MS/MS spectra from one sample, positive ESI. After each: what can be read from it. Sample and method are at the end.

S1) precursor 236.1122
56.966 5
57.034 6 C3H5O+ (loss of C6H13NO5)
59.050 5 C3H7O+ (loss of C6H11NO5)
72.921 5
74.024 6
81.034 44 C5H5O+ (loss of C4H13NO5)
84.960 5
86.097 7
89.060 13 C4H9O2+ (loss of C5H9NO4)
95.086 8 C7H11+ (loss of C2H7NO6)
99.044 6 C5H7O2+ (loss of C4H11NO4)
101.060 21 C5H9O2+ (loss of C4H9NO4)
105.034 6 C7H5O+ (loss of C2H13NO5)
109.029 10 C6H5O2+ (loss of C3H13NO4)
109.101 5 C8H13+ (loss of CH5NO6)
113.060 7 C6H9O2+ (loss of C3H9NO4)
116.964 5
159.065 100 C7H11O4+ (loss of C2H7NO2)
174.084 6
179.106 11
191.023 8
191.060 9
217.196 12
218.112 7
ID: Likely formula C9H14O6 ([M+NH4]+, ion C9H18NO6+). Estimated probability 0.99. RT 1.7 min.
Possible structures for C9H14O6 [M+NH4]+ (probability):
  triacetin, CC(=O)OCC(COC(C)=O)OC(C)=O 0.30
  methyl (4R)-4-acetyloxy-5-hydroxyoxane-2-carboxylate, COC(=O)C1CC(OC(C)=O)C(O)CO1 0.05
  (4-acetyloxy-2,4-dihydroxy-3-methylbut-3-enyl) acetate, CC(=O)OCC(O)C(C)=C(O)OC(C)=O 0.04
  something else 0.61

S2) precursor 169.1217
67.055 9 C5H7+ (loss of C5H10O2)
69.070 5 C5H9+ (loss of C5H8O2)
71.050 5 C4H7O+ (loss of C6H10O)
79.055 5 C6H7+ (loss of C4H10O2)
81.070 37 C6H9+ (loss of C4H8O2)
85.029 4 C4H5O2+ (loss of C6H12)
91.055 12 C7H7+ (loss of C3H10O2)
93.070 75 C7H9+ (loss of C3H8O2)
95.049 8 C6H7O+ (loss of C4H10O)
95.086 16 C7H11+ (loss of C3H6O2)
96.961 9
100.024 7
105.070 11 C8H9+ (loss of C2H8O2)
107.086 100 C8H11+ (loss of C2H6O2)
108.089 8
109.065 28 C7H9O+ (loss of C3H8O)
109.101 30 C8H13+ (loss of C2H4O2)
110.009 16
111.044 5 C6H7O2+ (loss of C4H10)
111.081 12 C7H11O+ (loss of C3H6O)
123.081 16 C8H11O+ (loss of C2H6O)
123.117 55 C9H15+ (loss of CH2O2)
128.019 21
128.951 29
133.101 43 C10H13+ (loss of 2 H2O)
151.074 5
151.111 28 C10H15O+ (loss of H2O)
169.122 9 C10H17O2+ precursor
ID: Likely formula C10H16O2 ([M+H]+, ion C10H17O2+). Estimated probability 0.95. RT 1.7 min.

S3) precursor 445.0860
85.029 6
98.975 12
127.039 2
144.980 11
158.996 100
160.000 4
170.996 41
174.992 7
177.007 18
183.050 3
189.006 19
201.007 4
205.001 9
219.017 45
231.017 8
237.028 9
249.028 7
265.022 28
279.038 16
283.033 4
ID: Unknown. RT 1.5 min.

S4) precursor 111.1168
55.018 5
55.055 20 C4H7+ (loss of C4H8)
56.965 23
67.055 11 C5H7+ (loss of C3H8)
68.050 4
69.034 2
69.070 100 C5H9+ (loss of C3H6)
72.920 2
79.018 5
83.050 12
83.086 4 C6H11+ (loss of C2H4)
87.005 3
88.004 4
91.055 5
93.070 22
95.049 3
ID: The ion is C8H15+. Estimated probability 1.00. RT 2.0 min.

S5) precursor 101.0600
53.039 5 C4H5+ (loss of CH4O2)
55.018 4
55.055 93 C4H7+ (loss of CH2O2)
56.965 30
57.070 3
58.066 4
59.050 42 C3H7O+ (loss of C2H2O)
60.045 4
70.013 4
73.029 2
73.065 3
74.060 11
74.097 12
79.018 11
83.050 100 C5H7O+ (loss of H2O)
84.053 3
84.081 2
85.029 2
88.024 5
101.060 74 C5H9O2+ precursor
ID: Likely formula C5H8O2 ([M+H]+, ion C5H9O2+). Estimated probability 0.99. RT 2.2 min.
Possible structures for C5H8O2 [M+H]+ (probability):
  Acetylacetone, CC(=O)CC(C)=O 0.35
  4-Oxopentanal, CC(=O)CCC=O 0.10
  Glutaraldehyde, O=CCCCC=O 0.09
  something else 0.46

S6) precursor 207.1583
57.034 3
59.050 18 C3H7O+ (loss of C7H16O3)
69.034 3
73.029 2
73.065 100 C4H9O+ (loss of C6H14O3)
74.069 2
84.960 4
85.029 14 C4H5O2+ (loss of C6H18O2)
87.044 2
97.029 2
101.060 3
127.038 2
132.959 3
164.984 3
174.968 6
179.000 2
186.968 8
198.969 6
204.978 2
ID: Likely formula C10H22O4 ([M+H]+, ion C10H23O4+). Estimated probability 0.96. RT 1.6 min.
Possible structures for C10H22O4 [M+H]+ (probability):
  COCC(C)OCC(C)OCC(C)O 0.10
  something else 0.90

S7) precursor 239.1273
57.071 2
59.050 41 C3H7O+ (loss of C10H12O3)
72.937 3
81.070 3
87.044 2
89.060 14 C4H9O2+ (loss of C9H10O2)
91.054 4 C7H7+ (loss of C6H12O4)
95.086 4
101.060 5 C5H9O2+ (loss of C8H10O2)
103.076 6 C5H11O2+ (loss of C8H8O2)
105.034 100 C7H5O+ (loss of C6H14O3)
106.037 3
109.101 3
113.963 3
118.943 6
119.085 5 C9H11+ (loss of C4H8O4)
123.081 3
133.085 5 C6H13O3+ (loss of C7H6O)
146.974 5
149.023 3
163.075 83 C10H11O2+ (loss of C3H8O2)
164.079 3
164.985 4
170.914 5
177.054 4
193.930 23
195.122 4
211.941 3
ID: Likely formula C13H18O4 ([M+H]+, ion C13H19O4+). Estimated probability 0.96. RT 2.1 min.
Possible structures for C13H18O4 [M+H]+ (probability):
  2-[2-(2-methoxyethoxy)ethoxy]-1-phenylethanone, COCCOCCOCC(=O)c1ccccc1 0.14
  1-(2-hydroxypropoxy)propan-2-yl benzoate, CC(O)COCC(C)OC(=O)c1ccccc1 0.09
  something else 0.77

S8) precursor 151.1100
59.050 25 C3H7O+ (loss of C7H8)
67.055 3
68.982 3
71.050 4
73.065 100 C4H9O+ (loss of C6H6)
78.997 3
81.070 15 C6H9+ (loss of C4H6O)
86.993 6
89.060 85
91.054 9 C7H7+ (loss of C3H8O)
93.070 34 C7H9+ (loss of C3H6O)
95.049 7 C6H7O+ (loss of C4H8)
95.086 7 C7H11+ (loss of C3H4O)
105.003 7
105.070 12 C8H9+ (loss of C2H6O)
107.086 39 C8H11+ (loss of C2H4O)
109.065 66 C7H9O+ (loss of C3H6)
109.101 9 C8H13+ (loss of C2H2O)
117.091 18
119.018 3
123.080 15 C8H11O+ (loss of C2H4)
123.116 4 C9H15+ (loss of CO)
132.958 3
133.007 7
133.034 16
133.101 16 C10H13+ (loss of H2O)
135.101 36
151.111 26 C10H15O+ precursor
ID: The ion is C10H15O+. Estimated probability 0.92. RT 1.9 min.

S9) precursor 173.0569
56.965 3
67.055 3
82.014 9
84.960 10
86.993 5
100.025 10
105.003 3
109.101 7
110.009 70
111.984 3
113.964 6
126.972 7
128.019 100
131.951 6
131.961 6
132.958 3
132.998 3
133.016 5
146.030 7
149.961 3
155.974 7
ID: Unknown. RT 1.2 min.

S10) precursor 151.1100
59.050 31 C3H7O+ (loss of C7H8)
67.055 3
73.065 100 C4H9O+ (loss of C6H6)
78.997 3
81.070 12 C6H9+ (loss of C4H6O)
86.993 3
89.060 73
91.054 8 C7H7+ (loss of C3H8O)
93.070 33 C7H9+ (loss of C3H6O)
95.050 3
95.086 7 C7H11+ (loss of C3H4O)
97.008 2
105.070 13 C8H9+ (loss of C2H6O)
107.086 40 C8H11+ (loss of C2H4O)
109.065 56 C7H9O+ (loss of C3H6)
109.101 12 C8H13+ (loss of C2H2O)
117.091 18
123.080 11 C8H11O+ (loss of C2H4)
123.117 7 C9H15+ (loss of CO)
132.958 9
133.007 6
133.065 2
133.101 17 C10H13+ (loss of H2O)
135.101 39
151.111 26 C10H15O+ precursor
ID: The ion is C10H15O+. Estimated probability 0.92. RT 2.1 min.

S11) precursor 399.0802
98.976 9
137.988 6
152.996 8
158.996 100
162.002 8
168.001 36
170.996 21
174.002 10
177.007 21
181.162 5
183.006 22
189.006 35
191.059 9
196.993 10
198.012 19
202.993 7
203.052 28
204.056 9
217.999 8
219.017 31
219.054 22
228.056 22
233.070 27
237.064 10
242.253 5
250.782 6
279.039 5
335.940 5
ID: Unknown. RT 1.5 min.

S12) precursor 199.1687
55.055 5 C4H7+ (loss of C8H16O2)
57.070 2
69.070 100 C5H9+ (loss of C7H14O2)
70.074 4
74.097 17
81.070 5 C6H9+ (loss of C6H14O2)
83.086 7 C6H11+ (loss of C6H12O2)
93.070 3
95.086 4 C7H11+ (loss of C5H12O2)
100.076 2
107.086 3
111.117 50 C8H15+ (loss of C4H8O2)
121.101 2
181.049 4
ID: Likely formula C12H22O2 ([M+H]+, ion C12H23O2+). Estimated probability 0.90. RT 2.1 min.

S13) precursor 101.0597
53.039 3
55.055 91 C4H7+ (loss of CH2O2)
56.058 2
56.965 45
57.034 2
57.070 5 C4H9+ (loss of CO2)
58.066 3
59.050 44 C3H7O+ (loss of C2H2O)
60.045 3
70.013 4
74.061 12
74.097 16
79.018 20
83.049 100 C5H7O+ (loss of H2O)
84.053 6
85.029 12 C4H5O2+ (loss of CH4)
88.023 6
101.060 83 C5H9O2+ precursor
ID: Likely formula C5H8O2 ([M+H]+, ion C5H9O2+). Estimated probability 0.99. RT 1.8 min.
Possible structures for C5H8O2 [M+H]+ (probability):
  Acetylacetone, CC(=O)CC(C)=O 0.35
  4-Oxopentanal, CC(=O)CCC=O 0.10
  Glutaraldehyde, O=CCCCC=O 0.09
  something else 0.46

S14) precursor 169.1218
67.055 6 C5H7+ (loss of C5H10O2)
69.070 5 C5H9+ (loss of C5H8O2)
71.050 5 C4H7O+ (loss of C6H10O)
79.054 5 C6H7+ (loss of C4H10O2)
81.070 35 C6H9+ (loss of C4H8O2)
85.029 14 C4H5O2+ (loss of C6H12)
91.055 14 C7H7+ (loss of C3H10O2)
93.070 84 C7H9+ (loss of C3H8O2)
95.050 5 C6H7O+ (loss of C4H10O)
95.086 23 C7H11+ (loss of C3H6O2)
105.070 15 C8H9+ (loss of C2H8O2)
107.086 100 C8H11+ (loss of C2H6O2)
107.960 5
109.065 37 C7H9O+ (loss of C3H8O)
109.101 43 C8H13+ (loss of C2H4O2)
110.009 21
110.976 6
111.044 7 C6H7O2+ (loss of C4H10)
111.080 19 C7H11O+ (loss of C3H6O)
123.080 16 C8H11O+ (loss of C2H6O)
123.117 72 C9H15+ (loss of CH2O2)
128.019 41
128.950 12
128.985 5
133.101 56 C10H13+ (loss of 2 H2O)
151.111 30 C10H15O+ (loss of H2O)
152.082 4
169.122 14 C10H17O2+ precursor
ID: Likely formula C10H16O2 ([M+H]+, ion C10H17O2+). Estimated probability 0.90. RT 1.5 min.

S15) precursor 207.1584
59.050 18 C3H7O+ (loss of C7H16O3)
73.065 100 C4H9O+ (loss of C6H14O3)
84.960 78
87.044 3
102.970 7
116.108 2
125.986 22
143.997 8
160.989 3
161.012 2
162.007 2
179.000 7
184.969 5
ID: Likely formula C10H22O4 ([M+H]+, ion C10H23O4+). Estimated probability 0.94. RT 1.4 min.
Possible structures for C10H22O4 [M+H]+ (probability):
  COCC(C)OCC(C)OCC(C)O 0.29
  2-[2-(2-methoxypropoxy)propoxy]propan-1-ol, COC(C)COC(C)COC(C)CO 0.11
  2-[1-(1-methoxypropan-2-yloxy)propan-2-yloxy]propan-1-ol, COCC(C)OCC(C)OC(C)CO 0.04
  1-[1-(2-methoxypropoxy)propan-2-yloxy]propan-2-ol, COC(C)COCC(C)OCC(C)O 0.04
  something else 0.52

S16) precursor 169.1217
67.055 6 C5H7+ (loss of C5H10O2)
69.070 3
71.049 3
79.055 4
81.070 42 C6H9+ (loss of C4H8O2)
83.050 3
91.055 15 C7H7+ (loss of C3H10O2)
93.070 70 C7H9+ (loss of C3H8O2)
95.049 4
95.086 15 C7H11+ (loss of C3H6O2)
105.070 17 C8H9+ (loss of C2H8O2)
107.086 100 C8H11+ (loss of C2H6O2)
108.089 4
109.065 27 C7H9O+ (loss of C3H8O)
109.101 34 C8H13+ (loss of C2H4O2)
111.045 4 C6H7O2+ (loss of C4H10)
111.081 15 C7H11O+ (loss of C3H6O)
123.080 10 C8H11O+ (loss of C2H6O)
123.117 59 C9H15+ (loss of CH2O2)
125.096 3
127.039 3
128.019 4
128.951 10
133.101 37 C10H13+ (loss of 2 H2O)
141.055 4
151.075 3
151.112 28 C10H15O+ (loss of H2O)
169.122 6 C10H17O2+ precursor
ID: Likely formula C10H16O2 ([M+H]+, ion C10H17O2+). Estimated probability 0.96. RT 1.9 min.

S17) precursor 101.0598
53.039 4 C4H5+ (loss of CH4O2)
55.055 83 C4H7+ (loss of CH2O2)
56.965 24
57.070 4
59.050 38 C3H7O+ (loss of C2H2O)
74.061 13
74.097 13
79.018 5
83.050 100 C5H7O+ (loss of H2O)
84.053 3
85.029 4 C4H5O2+ (loss of CH4)
88.024 3
101.060 67 C5H9O2+ precursor
ID: Likely formula C5H8O2 ([M+H]+, ion C5H9O2+). Estimated probability 0.99. RT 2.0 min.
Possible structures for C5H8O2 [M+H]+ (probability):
  Acetylacetone, CC(=O)CC(C)=O 0.35
  4-Oxopentanal, CC(=O)CCC=O 0.10
  Glutaraldehyde, O=CCCCC=O 0.09
  something else 0.46

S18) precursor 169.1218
67.055 9 C5H7+ (loss of C5H10O2)
69.070 3
79.055 3
81.070 37 C6H9+ (loss of C4H8O2)
85.028 3
91.055 13 C7H7+ (loss of C3H10O2)
93.070 73 C7H9+ (loss of C3H8O2)
94.074 3
95.050 4 C6H7O+ (loss of C4H10O)
95.086 20 C7H11+ (loss of C3H6O2)
96.962 3
105.071 12 C8H9+ (loss of C2H8O2)
107.086 100 C8H11+ (loss of C2H6O2)
108.089 4
109.065 28 C7H9O+ (loss of C3H8O)
109.101 39 C8H13+ (loss of C2H4O2)
111.044 3
111.080 15 C7H11O+ (loss of C3H6O)
123.081 10 C8H11O+ (loss of C2H6O)
123.117 67 C9H15+ (loss of CH2O2)
124.121 3
128.951 12
133.101 46 C10H13+ (loss of 2 H2O)
151.040 3
151.076 8
151.099 4
151.111 34 C10H15O+ (loss of H2O)
169.122 19 C10H17O2+ precursor
ID: Likely formula C10H16O2 ([M+H]+, ion C10H17O2+). Estimated probability 0.96. RT 2.1 min.

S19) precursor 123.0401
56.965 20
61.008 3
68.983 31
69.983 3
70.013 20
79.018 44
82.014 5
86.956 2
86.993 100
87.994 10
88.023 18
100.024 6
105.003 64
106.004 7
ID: Unknown. RT 1.2 min.

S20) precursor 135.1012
59.050 3
73.065 100 C4H9O+ (loss of C2H6O2)
74.069 4
89.060 22 C4H9O2+ (loss of C2H6O)
95.049 2
107.050 3
117.090 3
ID: The ion is C6H15O3+. Estimated probability 1.00. RT 2.0 min.

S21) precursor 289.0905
68.995 3
69.034 3
69.071 7 C5H9+
77.039 3
84.960 3
85.029 4
86.060 3
91.055 8 C7H7+ (loss of C5H10O8)
95.050 16 C6H7O+ (loss of C6H10O7)
98.984 4
107.049 26 C7H7O+ (loss of C5H10O7)
119.085 100 C9H11+ (loss of C3H6O8)
120.089 14
121.046 3
127.039 6 C6H7O3+ (loss of C6H10O5)
135.080 28 C9H11O+ (loss of C3H6O7)
174.969 4
220.906 6
221.194 4
260.867 3
ID: Likely formula C12H16O8 ([M+H]+, ion C12H17O8+). Estimated probability 0.95. RT 1.9 min.

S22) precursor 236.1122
57.034 7 C3H5O+ (loss of C6H13NO5)
57.071 7 C4H9+ (loss of C5H9NO6)
60.045 6
63.936 5
72.920 7
81.034 7 C5H5O+ (loss of C4H13NO5)
89.060 9 C4H9O2+ (loss of C5H9NO4)
89.996 6
93.070 6 C7H9+ (loss of C2H9NO6)
95.086 10 C7H11+ (loss of C2H7NO6)
101.060 29 C5H9O2+ (loss of C4H9NO4)
113.963 8
116.963 7
132.958 7
133.100 8
144.958 8
159.065 100 C7H11O4+ (loss of C2H7NO2)
161.960 8
162.969 11
179.106 12
190.986 13
191.058 28
191.179 8
208.996 12
ID: The ion is C9H18NO6+. Estimated probability 0.94. RT 2.1 min.
Possible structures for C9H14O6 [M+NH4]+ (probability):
  triacetin, CC(=O)OCC(COC(C)=O)OC(C)=O 0.39
  something else 0.61

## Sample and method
Listed for the study as a whole: Bacteria, Fungi
Instrument: Q Exactive Plus
Setting: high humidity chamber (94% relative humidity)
Material: building material coupon swab
Dataset: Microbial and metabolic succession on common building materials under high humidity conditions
Keywords: metabolomics, built environment
